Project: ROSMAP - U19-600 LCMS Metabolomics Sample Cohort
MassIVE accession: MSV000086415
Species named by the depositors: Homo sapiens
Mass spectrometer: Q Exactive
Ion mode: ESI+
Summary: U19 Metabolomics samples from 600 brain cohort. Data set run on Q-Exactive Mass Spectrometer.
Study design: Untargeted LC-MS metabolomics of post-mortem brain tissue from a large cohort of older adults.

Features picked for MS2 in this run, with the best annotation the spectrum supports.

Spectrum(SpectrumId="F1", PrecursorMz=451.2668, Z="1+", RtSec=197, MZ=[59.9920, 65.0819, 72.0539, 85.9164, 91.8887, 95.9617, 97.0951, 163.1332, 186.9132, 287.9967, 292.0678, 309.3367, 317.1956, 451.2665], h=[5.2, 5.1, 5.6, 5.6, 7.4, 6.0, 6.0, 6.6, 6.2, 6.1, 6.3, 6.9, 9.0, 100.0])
No confident match or formula.

Spectrum(SpectrumId="F2", PrecursorMz=258.1702, Z="1+", RtSec=198, MZ=[55.0550, 71.0499, 81.0705, 85.0290, 86.0606, 87.0446, 93.0704, 95.0861, 96.0896, 101.0602, 104.0710, 109.1016, 113.0601, 119.0858, 137.0962, 138.0994, 154.1227, 155.1067, 156.1103, 222.1488, 240.1595, 258.1699], h=[4.9, 4.6, 5.2, 7.1, 59.8, 8.7, 7.1, 39.9, 5.1, 6.3, 35.0, 23.8, 7.6, 18.9, 26.4, 4.9, 10.7, 100.0, 7.7, 24.4, 30.1, 19.1], ann=["C4H7+", "C4H7O+ (C9H17NO3 lost)", "C6H9+ (C7H15NO4 lost)", "C4H5O2+ (C9H19NO2 lost)", "C4H8NO+ (C9H16O3 lost)", "C4H7O2+ (C9H17NO2 lost)", "C7H9+ (C6H15NO4 lost)", "C7H11+ (C6H13NO4 lost)", "", "C5H9O2+ (C8H15NO2 lost)", "C4H10NO2+ (C9H14O2 lost)", "C8H13+ (C5H11NO4 lost)", "C6H9O2+ (C7H15NO2 lost)", "C9H11+ (C4H13NO4 lost)", "C9H13O+ (C4H11NO3 lost)", "", "C9H16NO+ (C4H8O3 lost)", "C9H15O2+ (C4H9NO2 lost)", "", "C13H20NO2+ (2 H2O lost)", "C13H22NO3+ (H2O lost)", "precursor"])
C13H24NO4+; most likely C13H23NO4 as [M+H]+. No structure assigned. (p = 0.89)

Spectrum(SpectrumId="F3", PrecursorMz=300.1807, Z="1+", RtSec=199, MZ=[89.0603, 99.0445, 101.0602, 109.0651, 123.0806, 127.0755, 137.0964, 149.0961, 164.9207, 164.9301, 165.0908, 183.1016, 184.1049, 186.9120, 191.1427, 205.1226, 223.1329, 247.1330, 265.1435, 266.1469, 283.1535, 283.1759], h=[11.7, 38.7, 12.9, 10.1, 10.3, 13.7, 18.2, 9.7, 9.9, 15.6, 9.7, 100.0, 11.7, 15.6, 11.4, 33.7, 45.4, 37.0, 75.5, 12.2, 27.1, 9.8], ann=["C4H9O2+", "C5H7O2+", "C5H9O2+ (C10H17NO3 lost)", "C7H9O+ (C8H17NO4 lost)", "C8H11O+ (C7H15NO4 lost)", "C7H11O2+ (C8H15NO3 lost)", "C9H13O+ (C6H13NO4 lost)", "C10H13O+ (C5H13NO4 lost)", "", "", "C10H13O2+ (C5H13NO3 lost)", "C10H15O3+ (C5H11NO2 lost)", "", "", "", "C13H17O2+ (C2H9NO3 lost)", "C13H19O3+ (C2H7NO2 lost)", "C15H19O3+ (2 H2O + NH3 lost)", "C15H21O4+ (H2O + NH3 lost)", "", "", ""])
C15H26NO5+; most likely C15H22O5 as [M+NH4]+. No structure assigned. (p = 0.95).
Structure candidates for C15H22O5 [M+NH4]+, most likely first: artemisinin, CC1CCC2C(C)C(=O)OC3OC4(C)CCC1C32OO4: 0.06 | 3,4-dimethyl-5-carboxyethyl-2-furanhexanoic acid, Cc1c(CCCCCC(=O)O)oc(CCC(=O)O)c1C: 0.05 | CC1CCC23OOC(C)(O2)C2OC3(C1)C(C)C(=O)C2C: 0.04 | 4,4-bis(2-oxopropyl)nonane-2,5,8-trione, CC(=O)CCC(=O)C(CC(C)=O)(CC(C)=O)CC(C)=O: 0.04 | something else: 0.81

Spectrum(SpectrumId="F4", PrecursorMz=311.0809, Z="1+", RtSec=202, MZ=[68.0502, 92.0500, 108.0447, 109.0481, 110.0604, 127.0503, 154.0612, 155.0690, 156.0114, 156.0768, 157.0149, 157.0800, 158.0072, 173.0584, 218.0230, 230.0799, 245.1032, 246.1071, 311.0807], h=[2.9, 13.4, 33.5, 2.3, 2.3, 2.2, 2.4, 5.2, 66.7, 73.6, 4.3, 5.8, 2.1, 2.8, 11.2, 3.1, 18.5, 2.3, 100.0], ann=["", "C6H6N+", "C6H6NO+", "", "C6H8NO+", "C5H7N2O2+ (C7H8N2O2S lost)", "C6H8N3O2+ (C6H7NO2S lost)", "", "C6H6NO2S+ (C6H9N3O2 lost)", "C6H10N3O2+ (C6H5NO2S lost)", "", "", "", "", "C6H8N3O4S+ (C6H7N lost)", "", "C12H13N4O2+ (H2O2S lost)", "", "precursor"])
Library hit: Sulfadimethoxine; C12H14N4O4S; [M+H]+; COc1cc(NS(=O)(=O)c2ccc(N)cc2)nc(OC)n1. Alternative with the same formula: Sulfadoxine (COc1ncnc(NS(=O)(=O)c2ccc(N)cc2)c1OC). Belongs to Benzenoids / Benzene and substituted derivatives.

Spectrum(SpectrumId="F5", PrecursorMz=311.2215, Z="1+", RtSec=208, MZ=[71.0498, 85.0654, 93.0704, 99.0809, 105.0703, 107.0859, 109.1015, 119.0858, 123.0806, 125.0963, 127.0755, 127.1119, 133.1013, 135.1169, 147.1168, 155.1066, 165.1275, 175.1481, 189.1275, 193.1587, 211.1693, 293.2109], h=[36.1, 22.6, 22.0, 33.4, 49.9, 90.5, 32.6, 24.5, 38.3, 35.4, 22.0, 66.2, 27.2, 24.2, 26.2, 48.8, 31.2, 72.6, 35.4, 100.0, 74.7, 44.1], ann=["C4H7O+", "C5H9O+", "C7H9+", "C6H11O+", "C8H9+", "C8H11+", "C8H13+", "C9H11+ (C9H20O4 lost)", "C8H11O+ (C10H20O3 lost)", "C8H13O+ (C10H18O3 lost)", "C7H11O2+ (C11H20O2 lost)", "C8H15O+ (C10H16O3 lost)", "C10H13+ (C8H18O4 lost)", "C10H15+ (C8H16O4 lost)", "C11H15+ (C7H16O4 lost)", "C9H15O2+ (C9H16O2 lost)", "C11H17O+ (C7H14O3 lost)", "C13H19+ (C5H12O4 lost)", "", "C13H21O+ (C5H10O3 lost)", "C13H23O2+ (C5H8O2 lost)", ""])
Ion formula C18H31O4+; adduct and structure open. (p = 1.00)

Spectrum(SpectrumId="F6", PrecursorMz=200.1646, Z="1+", RtSec=209, MZ=[67.0549, 69.0706, 71.0498, 81.0705, 83.0861, 85.0654, 91.0547, 95.0860, 96.0893, 97.0653, 99.0809, 105.0703, 119.0858, 121.1014, 123.1170, 132.9696, 137.1325, 147.1168, 148.1202, 165.1274, 183.1380, 200.1645], h=[36.5, 15.9, 23.5, 100.0, 6.8, 59.5, 9.9, 86.0, 7.0, 8.3, 9.7, 13.2, 14.0, 12.4, 13.4, 9.4, 7.8, 56.4, 8.5, 42.3, 20.8, 8.6], ann=["C5H7+ (C6H15NO2 lost)", "C5H9+ (C6H13NO2 lost)", "C4H7O+ (C7H15NO lost)", "C6H9+ (C5H13NO2 lost)", "C6H11+ (C5H11NO2 lost)", "C5H9O+ (C6H13NO lost)", "C7H7+ (C4H15NO2 lost)", "C7H11+ (C4H11NO2 lost)", "", "C6H9O+ (C5H13NO lost)", "C6H11O+ (C5H11NO lost)", "C8H9+ (C3H13NO2 lost)", "C9H11+ (C2H11NO2 lost)", "C9H13+ (C2H9NO2 lost)", "C9H15+ (C2H7NO2 lost)", "", "C10H17+ (CH5NO2 lost)", "C11H15+ (2 H2O + NH3 lost)", "", "C11H17O+ (H2O + NH3 lost)", "C11H19O2+ (NH3 lost)", "precursor"])
Ion formula C11H22NO2+; adduct and structure open. (p = 0.96)

Spectrum(SpectrumId="F7", PrecursorMz=212.1645, Z="1+", RtSec=212, MZ=[67.0549, 69.0706, 79.0548, 81.0705, 83.0222, 83.0861, 88.0762, 91.0547, 93.0703, 95.0860, 97.0652, 107.0859, 121.1015, 133.1012, 135.1169, 149.1325, 159.1167, 166.1591, 177.1275, 194.1152, 195.1380, 212.1645], h=[69.5, 28.6, 25.6, 100.0, 30.9, 37.0, 44.0, 21.3, 72.7, 29.7, 20.3, 43.7, 29.0, 34.7, 40.3, 92.8, 43.1, 23.2, 23.9, 19.1, 37.0, 45.9], ann=["C5H7+ (C7H15NO2 lost)", "C5H9+ (C7H13NO2 lost)", "C6H7+ (C6H15NO2 lost)", "C6H9+ (C6H13NO2 lost)", "", "C6H11+ (C6H11NO2 lost)", "C4H10NO+ (C8H12O lost)", "C7H7+ (C5H15NO2 lost)", "C7H9+ (C5H13NO2 lost)", "C7H11+ (C5H11NO2 lost)", "C6H9O+ (C6H13NO lost)", "C8H11+ (C4H11NO2 lost)", "C9H13+ (C3H9NO2 lost)", "C10H13+ (C2H9NO2 lost)", "C10H15+ (C2H7NO2 lost)", "C11H17+ (CH5NO2 lost)", "C12H15+ (2 H2O + NH3 lost)", "C11H20N+ (CH2O2 lost)", "C12H17O+ (H2O + NH3 lost)", "", "C12H19O2+ (NH3 lost)", "precursor"])
Ion formula C12H22NO2+; adduct and structure open. (p = 1.00)

Spectrum(SpectrumId="F8", PrecursorMz=227.1278, Z="1+", RtSec=213, MZ=[67.0550, 79.0548, 81.0705, 83.0861, 84.9603, 90.9772, 93.0704, 95.0860, 107.0495, 107.0859, 119.0858, 121.1014, 135.1169, 136.1203, 144.9921, 145.1012, 163.0027, 163.1118, 164.1151, 181.1223, 209.1172, 227.1278], h=[5.8, 9.0, 10.5, 7.4, 4.8, 28.6, 19.2, 28.1, 6.7, 15.4, 9.6, 13.6, 63.5, 8.5, 5.6, 29.8, 6.3, 91.6, 11.1, 16.4, 11.2, 100.0], ann=["C5H7+ (C7H12O4 lost)", "C6H7+ (C6H12O4 lost)", "C6H9+ (C6H10O4 lost)", "C6H11+ (C6H8O4 lost)", "", "", "C7H9+ (C5H10O4 lost)", "C7H11+ (C5H8O4 lost)", "C7H7O+ (C5H12O3 lost)", "C8H11+ (C4H8O4 lost)", "C9H11+ (C3H8O4 lost)", "C9H13+ (C3H6O4 lost)", "C10H15+ (C2H4O4 lost)", "", "", "C11H13+ (CH6O4 lost)", "", "C11H15O+ (CH2O2 + H2O lost)", "", "C11H17O2+ (CH2O2 lost)", "C12H17O3+ (H2O lost)", "precursor"])
C12H19O4+; most likely C12H18O4 as [M+H]+. No structure assigned. (p = 0.91)

Spectrum(SpectrumId="F9", PrecursorMz=244.1544, Z="1+", RtSec=213, MZ=[79.0549, 81.0705, 83.0221, 93.0704, 95.0860, 107.0496, 107.0859, 119.0858, 121.1015, 135.1169, 136.1203, 144.9922, 145.1013, 163.0027, 163.1118, 164.1148, 181.1222, 209.1171, 227.1277, 228.1312], h=[2.9, 2.5, 2.2, 3.3, 8.8, 2.1, 4.0, 2.3, 4.5, 17.8, 2.6, 3.4, 8.2, 4.3, 33.7, 3.8, 6.2, 11.7, 100.0, 15.4], ann=["", "", "", "", "C7H11+ (C5H11NO4 lost)", "", "C8H11+ (C4H11NO4 lost)", "", "C9H13+ (C3H9NO4 lost)", "C10H15+ (C2H7NO4 lost)", "", "", "C11H13+ (CH9NO4 lost)", "", "C11H15O+ (CH7NO3 lost)", "", "C11H17O2+ (CH5NO2 lost)", "C12H17O3+ (H2O + NH3 lost)", "C12H19O4+ (NH3 lost)", ""])
C12H22NO4+; most likely C12H18O4 as [M+NH4]+. No structure assigned. (p = 0.97)

Spectrum(SpectrumId="F10", PrecursorMz=267.1591, Z="1+", RtSec=215, MZ=[80.9486, 81.0706, 90.9772, 95.0862, 99.0446, 101.0604, 105.0704, 107.0861, 111.0810, 119.0860, 123.0809, 125.0603, 137.0963, 163.1119, 165.0910, 183.1016, 184.1051, 189.1281, 191.1068, 231.1382, 249.1487, 267.1581], h=[8.4, 9.7, 6.8, 11.1, 9.4, 11.7, 9.0, 7.3, 7.7, 8.7, 12.2, 8.3, 8.5, 10.4, 42.1, 100.0, 15.9, 6.9, 9.0, 6.6, 10.3, 10.8], ann=["", "C6H9+ (C9H14O4 lost)", "", "C7H11+ (C8H12O4 lost)", "C5H7O2+ (C10H16O2 lost)", "C5H9O2+ (C10H14O2 lost)", "C8H9+ (C7H14O4 lost)", "C8H11+ (C7H12O4 lost)", "C7H11O+ (C8H12O3 lost)", "C9H11+ (C6H12O4 lost)", "C8H11O+ (C7H12O3 lost)", "C7H9O2+ (C8H14O2 lost)", "C9H13O+ (C6H10O3 lost)", "C11H15O+ (C4H8O3 lost)", "C10H13O2+ (C5H10O2 lost)", "C10H15O3+ (C5H8O lost)", "", "C13H17O+ (C2H6O3 lost)", "C12H15O2+ (C3H8O2 lost)", "C15H19O2+ (2 H2O lost)", "C15H21O3+ (H2O lost)", "precursor"])
Ion formula C15H23O4+; adduct and structure open. (p = 1.00)

Spectrum(SpectrumId="F11", PrecursorMz=194.1154, Z="1+", RtSec=216, MZ=[58.0659, 67.0549, 81.0705, 89.0602, 93.0703, 107.0859, 113.9639, 119.0857, 121.1013, 126.9721, 130.0169, 131.9510, 133.0859, 135.0441, 135.1169, 137.0962, 149.1324, 149.9617, 159.1166, 172.9775, 177.1275, 194.1157], h=[6.5, 6.1, 10.8, 20.4, 8.1, 6.7, 4.5, 4.8, 8.2, 6.0, 7.0, 5.8, 5.1, 13.8, 7.9, 13.8, 7.7, 9.4, 5.8, 7.4, 7.7, 100.0], ann=["C3H8N+ (C6H9NaO2 lost)", "C5H7+ (C4H10NNaO2 lost)", "C6H9+ (C3H8NNaO2 lost)", "", "C7H9+ (C2H8NNaO2 lost)", "C8H11+ (CH6NNaO2 lost)", "", "C9H11+ (H6NNaO2 lost)", "C9H13+ (H4NNaO2 lost)", "", "", "", "", "", "", "C9H13O+ (H4NNaO lost)", "", "", "", "", "", "precursor"])
Ion formula C9H17NNaO2+; adduct and structure open. This ion alone may not settle the call. (p = 0.98)

Spectrum(SpectrumId="F12", PrecursorMz=293.2113, Z="1+", RtSec=216, MZ=[80.9485, 81.0705, 90.9772, 95.0860, 105.0703, 107.0860, 121.1015, 123.0807, 125.0598, 125.0964, 127.1119, 149.0964, 155.1066, 157.0496, 158.9639, 163.1118, 181.1224, 189.1275, 191.1068, 209.1173, 275.2005, 277.1804], h=[10.7, 9.1, 43.2, 16.8, 9.3, 25.3, 15.0, 16.6, 21.2, 15.0, 35.4, 9.1, 26.4, 19.7, 19.7, 12.4, 9.2, 12.9, 13.7, 100.0, 10.1, 12.7], ann=["", "C6H9+", "", "C7H11+ (C11H18O3 lost)", "C8H9+ (C10H20O3 lost)", "C8H11+ (C10H18O3 lost)", "C9H13+ (C9H16O3 lost)", "C8H11O+ (C10H18O2 lost)", "C7H9O2+ (C11H20O lost)", "C8H13O+ (C10H16O2 lost)", "C8H15O+ (C10H14O2 lost)", "C10H13O+ (C8H16O2 lost)", "C9H15O2+ (C9H14O lost)", "", "", "C11H15O+ (C7H14O2 lost)", "C11H17O2+ (C7H12O lost)", "C13H17O+ (C5H12O2 lost)", "C12H15O2+ (C6H14O lost)", "C12H17O3+ (C6H12 lost)", "C18H27O2+ (H2O lost)", "C17H25O3+ (CH4 lost)"])
Ion formula C18H29O3+; adduct and structure open. (p = 0.99)

Spectrum(SpectrumId="F13", PrecursorMz=277.1282, Z="1+", RtSec=219, MZ=[80.9485, 91.8880, 93.0703, 95.0861, 105.0186, 107.0859, 121.1014, 129.0184, 133.0496, 139.0026, 149.0233, 149.1323, 157.0496, 158.0528, 159.1168, 164.9303, 201.1637, 219.0569], h=[16.0, 3.1, 3.2, 3.0, 4.4, 2.9, 2.2, 8.9, 11.6, 2.0, 5.5, 3.2, 100.0, 10.0, 2.9, 3.1, 2.0, 11.9], ann=["", "", "", "", "C3H5O4+ (C9H16O3 lost)", "", "", "C5H5O4+ (C7H16O3 lost)", "C5H9O4+ (C7H12O3 lost)", "", "C8H5O3+ (C4H16O4 lost)", "", "C7H9O4+ (C5H12O3 lost)", "", "", "", "", ""])
[M+H]+ of C12H20O7: Triethyl citrate, CCOC(=O)CC(O)(CC(=O)OCC)C(=O)OCC. Likely class: Carboxylic acids and derivatives. (p = 0.94).
Structure candidates for C12H20O7 [M+H]+, most likely first: Triethyl citrate, CCOC(=O)CC(O)(CC(=O)OCC)C(=O)OCC: 0.94 | something else: 0.06

Spectrum(SpectrumId="F14", PrecursorMz=247.1666, Z="1+", RtSec=221, MZ=[57.0707, 70.0658, 85.1018, 88.0762, 89.0796, 102.0918, 106.0866, 124.0871, 125.0905, 165.1137, 206.1401, 228.2321, 229.2358], h=[6.9, 11.5, 2.3, 31.6, 2.7, 11.9, 23.8, 100.0, 5.4, 3.5, 2.3, 18.1, 7.2], ann=["C4H9+ (C8H10N6 lost)", "C4H8N+ (C8H11N5 lost)", "", "", "", "", "", "C6H10N3+ (C6H9N3 lost)", "", "", "", "", ""])
Ion formula C12H19N6+; adduct and structure open. (p = 0.97)

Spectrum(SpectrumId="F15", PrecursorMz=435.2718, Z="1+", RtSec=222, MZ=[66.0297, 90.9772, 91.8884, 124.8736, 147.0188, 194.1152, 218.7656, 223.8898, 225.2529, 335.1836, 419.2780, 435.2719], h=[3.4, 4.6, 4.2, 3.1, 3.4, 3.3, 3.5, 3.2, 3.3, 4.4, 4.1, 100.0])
No annotation.

Spectrum(SpectrumId="F16", PrecursorMz=328.2484, Z="1+", RtSec=223, MZ=[67.0550, 71.0862, 81.0705, 83.0862, 95.0860, 99.0809, 107.0860, 109.1016, 121.1013, 125.0962, 151.1118, 155.1066, 163.1117, 172.1332, 173.1173, 177.1275, 193.1221, 209.1172, 275.2000, 292.2271, 293.2112, 295.1901], h=[21.3, 10.2, 12.8, 10.0, 17.0, 18.3, 14.8, 59.0, 10.4, 10.2, 16.1, 69.3, 12.8, 100.0, 59.9, 13.8, 18.2, 44.1, 21.2, 41.8, 33.7, 21.9], ann=["C5H7+", "C5H11+", "C6H9+", "C6H11+", "C7H11+", "C6H11O+", "C8H11+", "C8H13+", "C9H13+", "C8H13O+", "C10H15O+ (C8H19NO3 lost)", "C9H15O2+ (C9H19NO2 lost)", "C11H15O+ (C7H19NO3 lost)", "C9H18NO2+ (C9H16O2 lost)", "C9H17O3+ (C9H17NO lost)", "C12H17O+ (C6H17NO3 lost)", "", "", "", "C18H30NO2+ (2 H2O lost)", "C18H29O3+ (H2O + NH3 lost)", ""])
Ion formula C18H34NO4+; adduct and structure open. (p = 1.00)

Spectrum(SpectrumId="F17", PrecursorMz=244.1907, Z="1+", RtSec=229, MZ=[57.0706, 67.0549, 69.0705, 81.0705, 83.0861, 93.0704, 95.0860, 97.1017, 107.0858, 111.0807, 121.1013, 144.9921, 163.0026, 163.1481, 173.1327, 180.1747, 181.1587, 181.1778, 198.1852, 208.1696, 226.1801, 227.1835], h=[2.5, 2.5, 2.8, 9.0, 7.6, 3.6, 6.3, 3.9, 4.8, 2.4, 4.0, 2.5, 3.9, 13.7, 3.2, 26.7, 5.8, 4.1, 4.0, 12.3, 100.0, 15.4], ann=["", "", "", "C6H9+ (C7H17NO3 lost)", "C6H11+ (C7H15NO3 lost)", "", "C7H11+ (C6H15NO3 lost)", "", "C8H11+ (C5H15NO3 lost)", "", "C9H13+ (C4H13NO3 lost)", "", "", "C12H19+ (CH7NO3 lost)", "", "C12H22N+ (CH2O2 + H2O lost)", "C12H21O+ (CH5NO2 lost)", "", "C12H24NO+ (CH2O2 lost)", "C13H22NO+ (2 H2O lost)", "C13H24NO2+ (H2O lost)", ""])
C13H26NO3+; most likely C13H25NO3 as [M+H]+. No structure assigned. Likely class: Fatty Acyls. (p = 0.98).
Structure candidates for C13H25NO3 [M+H]+, most likely first: 13-amino-13-oxotridecanoic acid, NC(=O)CCCCCCCCCCCC(=O)O (in silico): 0.21 | something else: 0.79

Spectrum(SpectrumId="F18", PrecursorMz=256.1542, Z="1+", RtSec=230, MZ=[59.0500, 89.0603, 105.0339, 106.0373, 163.0754, 164.0788], h=[3.1, 3.6, 43.4, 2.8, 100.0, 12.9], ann=["", "", "C7H5O+ (C6H17NO3 lost)", "", "C10H11O2+ (C3H11NO2 lost)", ""])
C13H22NO4+; most likely C13H18O4 as [M+NH4]+. No structure assigned. Likely class: Benzene and substituted derivatives. (p = 0.99).
Structure candidates for C13H18O4 [M+NH4]+, most likely first: 1-(1-hydroxypropan-2-yloxy)propan-2-yl benzoate, CC(CO)OCC(C)OC(=O)c1ccccc1: 0.13 | 1-(2-hydroxypropoxy)propan-2-yl benzoate, CC(O)COCC(C)OC(=O)c1ccccc1: 0.10 | 2-(2-hydroxypropoxy)propyl benzoate, CC(O)COC(C)COC(=O)c1ccccc1: 0.08 | 2-(1-hydroxypropan-2-yloxy)propyl benzoate, CC(CO)OC(C)COC(=O)c1ccccc1: 0.05 | something else: 0.64

Spectrum(SpectrumId="F19", PrecursorMz=239.1278, Z="1+", RtSec=230, MZ=[59.0499, 105.0339, 106.0372, 163.0753, 164.0787], h=[9.7, 100.0, 8.8, 94.6, 11.6], ann=["C3H7O+ (C10H12O3 lost)", "C7H5O+ (C6H14O3 lost)", "", "C10H11O2+ (C3H8O2 lost)", ""])
C13H19O4+; most likely C13H18O4 as [M+H]+. No structure assigned. Likely class: Benzene and substituted derivatives. (p = 0.96)

Spectrum(SpectrumId="F20", PrecursorMz=295.2268, Z="1+", RtSec=230, MZ=[67.0550, 71.0863, 79.0549, 81.0705, 83.0861, 90.9771, 93.0704, 95.0860, 97.1016, 99.0809, 107.0859, 109.1015, 111.0808, 121.1013, 125.0962, 133.1013, 147.1169, 151.1119, 161.1325, 179.1432, 189.1122, 277.2162], h=[76.0, 100.0, 34.4, 68.9, 41.3, 87.1, 53.6, 52.3, 74.5, 65.6, 64.5, 47.6, 49.2, 40.3, 84.6, 47.5, 35.2, 55.0, 35.4, 37.9, 47.7, 92.7], ann=["C5H7+", "C5H11+", "C6H7+", "C6H9+", "C6H11+", "", "C7H9+", "C7H11+", "C7H13+ (C11H18O3 lost)", "C6H11O+ (C12H20O2 lost)", "C8H11+ (C10H20O3 lost)", "C8H13+ (C10H18O3 lost)", "C7H11O+ (C11H20O2 lost)", "C9H13+ (C9H18O3 lost)", "C8H13O+ (C10H18O2 lost)", "C10H13+ (C8H18O3 lost)", "C11H15+ (C7H16O3 lost)", "C10H15O+ (C8H16O2 lost)", "C12H17+ (C6H14O3 lost)", "C12H19O+ (C6H12O2 lost)", "", "C18H29O2+ (H2O lost)"])
Ion formula C18H31O3+; adduct and structure open. (p = 1.00)

Spectrum(SpectrumId="F21", PrecursorMz=213.1487, Z="1+", RtSec=231, MZ=[67.0549, 69.0706, 79.0549, 81.0705, 83.0222, 83.0861, 85.0654, 88.0762, 93.0704, 95.0860, 97.0652, 107.0859, 109.1015, 119.0858, 121.1014, 133.1013, 135.1169, 149.1325, 159.1169, 161.1324, 179.1431, 197.1538], h=[42.9, 20.8, 12.4, 75.3, 10.7, 26.2, 13.3, 23.8, 27.3, 100.0, 19.3, 16.2, 21.9, 12.1, 12.3, 28.2, 19.6, 21.8, 11.6, 49.0, 25.0, 11.8], ann=["C5H7+ (C7H14O3 lost)", "C5H9+ (C7H12O3 lost)", "C6H7+ (C6H14O3 lost)", "C6H9+ (C6H12O3 lost)", "", "C6H11+ (C6H10O3 lost)", "C5H9O+ (C7H12O2 lost)", "", "C7H9+ (C5H12O3 lost)", "C7H11+ (C5H10O3 lost)", "C6H9O+ (C6H12O2 lost)", "C8H11+ (C4H10O3 lost)", "C8H13+ (C4H8O3 lost)", "C9H11+ (C3H10O3 lost)", "C9H13+ (C3H8O3 lost)", "C10H13+ (C2H8O3 lost)", "C10H15+ (C2H6O3 lost)", "C11H17+ (CH2O2 + H2O lost)", "C12H15+ (3 H2O lost)", "", "", ""])
Ion formula C12H21O3+; adduct and structure open. (p = 1.00).
Structure candidates for C12H22O4 [M+H-H2O]+, most likely first: Dodecanedioic acid, O=C(O)CCCCCCCCCCC(=O)O: 0.13 | something else: 0.87

Spectrum(SpectrumId="F22", PrecursorMz=342.1549, Z="1+", RtSec=237, MZ=[56.9844, 89.0602, 90.9773, 105.0339, 107.0860, 111.0804, 114.0484, 127.0086, 149.0597, 150.0634, 155.1064, 159.0650, 163.0753, 193.0865, 194.0899, 209.1174, 211.0966, 232.0567, 239.1683, 267.1591, 290.9182, 307.1892], h=[3.3, 5.1, 6.7, 9.6, 4.2, 4.2, 4.1, 4.0, 100.0, 7.3, 7.3, 16.5, 11.8, 4.3, 4.7, 9.8, 5.4, 3.8, 3.8, 15.1, 4.2, 4.5], ann=["", "C4H9O2+", "", "C7H5O+", "C8H11+", "C7H11O+", "", "", "C9H9O2+ (C7H15NO5 lost)", "", "C9H15O2+ (C7H9NO5 lost)", "C7H11O4+ (C9H13NO3 lost)", "C10H11O2+ (C6H13NO5 lost)", "C11H13O3+ (C5H11NO4 lost)", "", "C12H17O3+ (C4H7NO4 lost)", "C11H15O4+ (C5H9NO3 lost)", "", "", "C15H23O4+ (CHNO3 lost)", "", ""])
C16H24NO7+; most likely C16H20O7 as [M+NH4]+. No structure assigned. (p = 0.94)

Spectrum(SpectrumId="F23", PrecursorMz=155.1067, Z="1+", RtSec=237, MZ=[51.9408, 55.0551, 67.0550, 68.0583, 71.0499, 72.0815, 72.9378, 81.0705, 83.0862, 90.9482, 91.0547, 93.0703, 95.0857, 97.0653, 107.0860, 109.1015, 110.1051, 111.0807, 113.9640, 131.9744, 146.0227, 149.9613], h=[3.9, 10.3, 100.0, 5.1, 6.8, 4.9, 12.9, 14.5, 6.3, 3.5, 8.9, 7.3, 6.7, 9.1, 5.5, 38.7, 4.0, 4.0, 35.9, 11.4, 3.5, 3.9], ann=["", "C4H7+ (C5H8O2 lost)", "C5H7+ (C4H8O2 lost)", "", "C4H7O+ (C5H8O lost)", "", "", "C6H9+ (C3H6O2 lost)", "C6H11+ (C3H4O2 lost)", "", "C7H7+ (C2H8O2 lost)", "C7H9+ (C2H6O2 lost)", "C7H11+ (C2H4O2 lost)", "C6H9O+ (C3H6O lost)", "C8H11+ (CH4O2 lost)", "C8H13+ (CH2O2 lost)", "", "", "", "", "", ""])
C9H15O2+; most likely C9H14O2 as [M+H]+. No structure assigned. (p = 0.91)

Spectrum(SpectrumId="F24", PrecursorMz=192.1384, Z="1+", RtSec=238, MZ=[72.0450, 100.0761, 109.0652, 119.0494, 120.0527, 128.0195, 192.1383], h=[2.5, 6.5, 2.9, 100.0, 9.3, 6.9, 84.8], ann=["", "C5H10NO+ (C7H8 lost)", "", "C8H7O+ (C4H11N lost)", "", "", "precursor"])
Ion formula C12H18NO+; adduct and structure open. Likely class: Benzene and substituted derivatives. (p = 1.00)

Spectrum(SpectrumId="F25", PrecursorMz=450.2702, Z="1+", RtSec=240, MZ=[80.9484, 83.0861, 90.9771, 97.1017, 107.0859, 125.0963, 135.0807, 140.0684, 143.1067, 153.0915, 171.1015, 174.0729, 189.1121, 227.1278, 228.1307, 231.8474, 245.1383, 246.1420, 397.2220, 398.2244, 415.2325, 442.8087], h=[3.6, 5.2, 3.9, 20.9, 4.7, 36.3, 4.3, 5.3, 3.6, 3.3, 15.8, 3.0, 40.8, 67.2, 13.2, 2.8, 100.0, 15.7, 6.4, 3.1, 21.0, 2.8], ann=["", "C6H11+", "", "C7H13+", "C8H11+", "C8H13O+", "C9H11O+", "", "", "", "C9H15O3+", "", "C9H17O4+", "C12H19O4+", "", "", "C12H21O5+", "", "", "", "", ""])
Tentative composition C21H40NO9+.
